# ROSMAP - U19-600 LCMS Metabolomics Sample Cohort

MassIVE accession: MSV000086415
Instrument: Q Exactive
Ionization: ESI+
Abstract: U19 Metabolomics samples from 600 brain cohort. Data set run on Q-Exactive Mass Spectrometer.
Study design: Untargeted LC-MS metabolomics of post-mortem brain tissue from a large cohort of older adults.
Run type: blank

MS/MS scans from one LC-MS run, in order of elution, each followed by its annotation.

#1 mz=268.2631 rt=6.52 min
57.0706 7 C4H9+
60.0450 6 C2H6NO+
69.0704 18 C5H9+
80.9483 6
83.0859 17 C6H11+
90.9771 14
91.8874 7
97.1015 10 C7H13+
102.0914 6 C5H12NO+
111.1169 8 C8H15+
184.8889 8
200.8626 6
226.2525 10 C15H32N+ loss of C2H2O
268.2628 100 C17H34NO+ (precursor)
Annotation?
Composition C17H34NO+; not identified further. (p = 1.00)

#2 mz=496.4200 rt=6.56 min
89.0601 100
90.0634 4
133.0858 58
134.0889 5
177.1119 15
283.1744 38 C12H27O7+
284.1778 5
What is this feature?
Likely formula C26H54O7 ([M+NH4]+, ion C26H58NO7+). Class: Organooxygen compounds. (p = 0.91).
Candidates for C26H54O7 [M+NH4]+, with the chance of each: 3,6,9,12,15,18-Hexaoxadotriacontan-1-ol, CCCCCCCCCCCCCCOCCOCCOCCOCCOCCOCCO 30%; CCCCCCCCCCCCC(C)OCCOCCOCCOCCOCCOCCO (in silico) 7%; something else 63%

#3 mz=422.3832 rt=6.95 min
57.0706 100 C4H9+
59.0498 49 C3H7O+
71.0861 94 C5H11+
80.9483 8
85.1016 65 C6H13+
86.1050 8
89.0601 9
90.9769 11
91.8879 12
99.1172 9 C7H15+
103.0756 9 C5H11O2+
117.0910 14 C6H13O2+
227.2365 10 C15H31O+
285.2789 7
Annotation?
Likely formula C23H48O5 ([M+NH4]+, ion C23H52NO5+). Class: Organooxygen compounds. (p = 0.97).
Candidates for C23H48O5 [M+NH4]+, with the chance of each: CCCCCCCCCCCCOCC(C)OCC(C)OCC(C)OCCO (in silico) 14%; CCCCCCCCCCCCOCC(C)OCC(C)OCCOCC(C)O (in silico) 3%; something else 83%

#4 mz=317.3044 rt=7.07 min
54.9573 6
57.0706 56 C4H9+
59.0498 100 C3H7O+
71.0861 64 C5H11+
80.9483 42
82.9453 16
83.9559 7
85.1016 46 C6H13+
90.9770 25
117.0906 12 C6H13O2+
139.1358 7
182.8942 14
198.8095 8
310.0925 9
Identity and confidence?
Likely formula C19H40O3 ([M+H]+, ion C19H41O3+). Class: Organooxygen compounds. (p = 0.99)

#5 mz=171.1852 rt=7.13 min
55.0549 4 C4H7+
67.0548 19 C5H7+
72.0450 4
72.0814 7 C4H10N+ loss of C6H13N
86.0969 5 C5H12N+ loss of C5H11N
89.0713 7
95.0859 5
100.1123 100 C6H14N+ loss of C4H9N
101.1157 8
109.1013 52
128.1434 14 C8H18N+ loss of C2H5N
130.0609 5
137.0959 4
155.1064 9
Which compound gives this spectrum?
Likely formula C10H22N2 ([M+H]+, ion C10H23N2+). (p = 0.90)

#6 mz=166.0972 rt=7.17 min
59.0610 4 C2H7N2+
83.0607 11 C4H7N2+ loss of C4H5NO
107.0605 7 C6H7N2+ loss of C2H5NO
124.0869 100 C6H10N3+ loss of C2H2O
125.0708 12 C6H9N2O+ loss of C2H3N
125.0901 10
148.0865 10 C8H10N3+ loss of H2O
149.0708 5 C8H9N2O+ loss of NH3
166.0972 42 C8H12N3O+ (precursor)
Which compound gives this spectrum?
Likely formula C8H11N3O ([M+H]+, ion C8H12N3O+). (p = 0.85).
Candidates for C8H11N3O [M+H]+, with the chance of each: N-(2,5-dimethylpyrimidin-4-yl)acetamide, CC(=O)Nc1nc(C)ncc1C (in silico) 9%; CC(=O)Nc1cnc(C)nc1C (in silico) 4%; CC(=O)Nc1nc(C)cnc1C (in silico) 4%; something else 83%

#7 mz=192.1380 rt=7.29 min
50.9247 4
119.0491 100 C8H7O+ loss of C4H11N
135.0438 10
138.0766 6
149.0006 6
161.1590 7
173.9038 6
176.0809 6
192.1380 81 C12H18NO+ (precursor)
Which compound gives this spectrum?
Composition C12H18NO+; not identified further. (p = 1.00)

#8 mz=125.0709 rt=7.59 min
83.0608 2 C4H7N2+ loss of C2H2O
84.0448 31 C4H6NO+ loss of C2H3N
91.8890 1
107.0606 2 C6H7N2+ loss of H2O
125.0709 100 C6H9N2O+ (precursor)
What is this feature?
Composition C6H9N2O+; not identified further. (p = 1.00)

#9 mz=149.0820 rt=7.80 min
67.0297 100 C3H3N2+ loss of C4H6N2
107.0606 6 C6H7N2+ loss of CH2N2
108.0684 9
109.0763 8 C6H9N2+ loss of CN2
141.9344 4
149.0821 11 C7H9N4+ (precursor)
Identity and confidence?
Composition C7H9N4+; not identified further. (p = 1.00)

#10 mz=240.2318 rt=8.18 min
55.0550 23 C4H7+
57.0706 10 C4H9+
60.0451 29 C2H6NO+
69.0705 49 C5H9+
71.0862 8 C5H11+
83.0861 25 C6H11+
97.1017 22 C7H13+
100.1125 11 C6H14N+
111.1170 27 C8H15+
128.1084 6
181.1582 7 C12H21O+ loss of C3H9N
198.2213 52 C13H28N+ loss of C2H2O
199.2253 7
240.2317 100 C15H30NO+ (precursor)
Annotation?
Composition C15H30NO+; not identified further. (p = 1.00)

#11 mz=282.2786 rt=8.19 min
55.0550 16 C4H7+
57.0706 24 C4H9+
60.0451 22 C2H6NO+
69.0704 44 C5H9+
71.0861 14 C5H11+
83.0860 28 C6H11+
85.1016 6 C6H13+
91.8877 11
97.1014 24 C7H13+
109.1015 6 C8H13+
111.1168 10 C8H15+
240.2680 41 C16H34N+ loss of C2H2O
255.8665 5
282.2784 100 C18H36NO+ (precursor)
What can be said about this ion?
Composition C18H36NO+; not identified further. (p = 1.00).
Candidates, with the chance of each: N-[(E)-hexadec-2-enyl]acetamide, CCCCCCCCCCCCCC=CCNC(C)=O as [M+H]+ 26%; N-[(2S,3R)-3-hydroxyhexadecan-2-yl]acetamide, CCCCCCCCCCCCCC(O)C(C)NC(C)=O as [M+H-H2O]+ 8%; something else 66%

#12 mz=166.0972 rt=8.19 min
59.0611 12 C2H7N2+
83.0608 29 C4H7N2+ loss of C4H5NO
107.0605 12 C6H7N2+ loss of C2H5NO
124.0869 100 C6H10N3+ loss of C2H2O
125.0709 20 C6H9N2O+ loss of C2H3N
125.0901 10
148.0866 23 C8H10N3+ loss of H2O
166.0972 76 C8H12N3O+ (precursor)
What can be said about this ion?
Likely formula C8H11N3O ([M+H]+, ion C8H12N3O+). (p = 0.87).
Candidates for C8H11N3O [M+H]+, with the chance of each: N-(2,5-dimethylpyrimidin-4-yl)acetamide, CC(=O)Nc1nc(C)ncc1C (in silico) 9%; CC(=O)Nc1cnc(C)nc1C (in silico) 4%; CC(=O)Nc1nc(C)cnc1C (in silico) 4%; something else 83%

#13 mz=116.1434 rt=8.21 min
58.0658 4 C3H8N+ loss of C4H10
59.0610 4
70.0657 2
72.0813 8 C4H10N+ loss of C3H8
73.0766 3
74.0970 49 C4H12N+ loss of C3H6
75.1003 2
98.0967 6
100.1123 12 C6H14N+ loss of CH4
116.1435 100 C7H18N+ (precursor)
What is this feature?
Likely formula C7H17N ([M+H]+, ion C7H18N+). Class: Organonitrogen compounds. (p = 0.95).
Candidates for C7H17N [M+H]+, with the chance of each: N,N-diethylpropan-2-amine, CCN(CC)C(C)C 10%; CCCN(CC)CC 6%; something else 84%

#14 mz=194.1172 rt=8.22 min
58.0658 16 C3H8N+
60.0450 4 C2H6NO+
93.0701 5 C7H9+
124.0869 4
135.0439 56 C8H7O2+ loss of C3H9N
135.1166 10 C10H15+ loss of CHNO2
136.0473 3
136.0866 10
137.1321 5
154.1588 3
176.0815 3
194.1172 100 C11H16NO2+ (precursor)
What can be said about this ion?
Composition C11H16NO2+; not identified further. (p = 1.00).
Candidates for C11H16NO2 [M]+, with the chance of each: (4-carboxyphenyl)methyl-trimethylazanium, C[N+](C)(C)Cc1ccc(C(=O)O)cc1 38%; something else 62%

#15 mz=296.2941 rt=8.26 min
55.0550 16 C4H7+
57.0706 24 C4H9+
60.0451 25 C2H6NO+
69.0705 47 C5H9+
71.0861 16 C5H11+
80.9483 9
83.0860 42 C6H11+
85.1016 13 C6H13+
90.9770 9
97.1015 31 C7H13+
111.1170 22 C8H15+
254.2838 43 C17H36N+ loss of C2H2O
255.2868 9
296.2943 100 C19H38NO+ (precursor)
Which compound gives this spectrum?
Composition C19H38NO+; not identified further. (p = 1.00)

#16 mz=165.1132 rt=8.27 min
59.0611 12 C2H7N2+
83.0608 25 C4H7N2+ loss of C4H6N2
84.9601 5
107.0606 22 C6H7N2+ loss of C2H6N2
115.9642 4
124.0869 100 C6H10N3+ loss of C2H3N
125.0709 14
125.0902 5
148.0867 32 C8H10N3+ loss of NH3
149.0707 4
165.1132 28 C8H13N4+ (precursor)
What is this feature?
Composition C8H13N4+; not identified further. (p = 1.00)

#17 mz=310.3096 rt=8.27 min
55.0549 14 C4H7+
57.0706 21 C4H9+
60.0451 20 C2H6NO+
69.0704 35 C5H9+
71.0861 18 C5H11+
83.0860 38 C6H11+
85.1016 18 C6H13+
90.9770 19
97.1015 32 C7H13+
111.1169 21 C8H15+
125.1323 7 C9H17+
268.2993 30 C18H38N+ loss of C2H2O
269.3027 8
310.3098 100 C20H40NO+ (precursor)
Which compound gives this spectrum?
Composition C20H40NO+; not identified further. (p = 1.00).
Candidates for C20H39NO [M+H]+, with the chance of each: N-[(Z)-octadec-9-enyl]acetamide, CCCCCCCCC=CCCCCCCCCNC(C)=O 30%; something else 70%

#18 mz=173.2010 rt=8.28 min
58.0658 17 C3H8N+
72.0814 11 C4H10N+
86.0969 40 C5H12N+ loss of C5H13N
100.1124 100 C6H14N+ loss of C4H11N
101.1157 7
128.1433 34 C8H18N+ loss of C2H7N
133.9301 12
151.9407 16
173.2010 23 C10H25N2+ (precursor)
What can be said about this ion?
Likely formula C10H24N2 ([M+H]+, ion C10H25N2+). Class: Organonitrogen compounds. (p = 0.99).
Candidates for C10H24N2 [M+H]+, with the chance of each: 1-N,1-N,3-N-triethylbutane-1,3-diamine, CCNC(C)CCN(CC)CC 11%; something else 89%
